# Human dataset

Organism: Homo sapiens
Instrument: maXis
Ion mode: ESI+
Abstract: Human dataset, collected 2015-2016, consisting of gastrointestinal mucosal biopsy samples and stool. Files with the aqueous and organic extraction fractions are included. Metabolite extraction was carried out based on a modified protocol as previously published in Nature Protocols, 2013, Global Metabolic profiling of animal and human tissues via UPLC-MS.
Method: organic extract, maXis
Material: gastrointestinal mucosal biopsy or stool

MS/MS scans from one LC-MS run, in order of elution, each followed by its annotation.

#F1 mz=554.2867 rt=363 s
91.054 6 C7H7+
93.068 7
103.036 4
105.070 7 C8H9+
108.084 4
117.070 8 C9H9+
119.086 9 C9H11+
120.966 4
129.068 6 C10H9+
131.087 10
133.101 8 C10H13+
140.066 6
145.101 7 C11H13+
147.115 5 C11H15+
157.049 6 C7H9O4+
157.099 5
159.114 12
163.148 4 C12H19+
167.085 4 C13H11+
171.116 8 C13H15+
181.100 4 C14H13+
184.073 6
354.277 7
413.268 100 C26H37O4+
414.269 26
415.277 7
416.276 4
502.319 5
Annotation: Best formula C28H44NO8P as [M+H]+; not identified further.

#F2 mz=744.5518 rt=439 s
75.009 5
121.104 9
123.116 7 C9H15+
155.010 6 C3H8O5P+
166.060 5
178.012 5
184.074 100
185.076 15
234.144 5
265.321 6
305.975 5
339.286 8 C21H39O3+
341.306 5
392.199 7
438.063 5
504.340 6 C26H51NO6P+
516.692 5
538.004 5
546.130 5
558.019 7
603.398 6 C32H60O8P+
603.531 30 C39H71O4+
604.533 11
605.549 13 C39H73O4+
606.549 5
638.649 6
705.981 5
742.569 7
Annotation: The ion is C41H79NO8P+. Likely class: Glycerophospholipids.

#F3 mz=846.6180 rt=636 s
73.039 4
95.088 4
109.097 6
121.099 4
125.000 8 C2H6O4P+
135.115 4
138.051 4
146.985 6 C4H4O4P+
149.132 4 C11H17+
157.089 4
184.073 100
185.075 5
204.084 5
213.040 4 C9H9O6+
220.043 4
265.253 4 C18H33O+
339.287 5 C21H39O3+
352.284 6 C21H38NO3+
397.374 9
548.199 4
618.105 4
659.595 10 C43H79O4+
660.588 5
661.610 57 C43H81O4+
662.610 33
663.611 10
786.617 4
843.712 4
Annotation: Likely formula C46H88NO10P ([M+H]+, ion C46H89NO10P+). Likely class: Glycerophospholipids.

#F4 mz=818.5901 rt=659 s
184.073 100
185.076 14
186.078 4
264.268 3
633.579 15 C41H77O4+
634.583 8 C37H81NO4P+
635.583 2
Annotation: Likely formula C44H84NO10P ([M+H]+, ion C44H85NO10P+). Likely class: Glycerophospholipids.
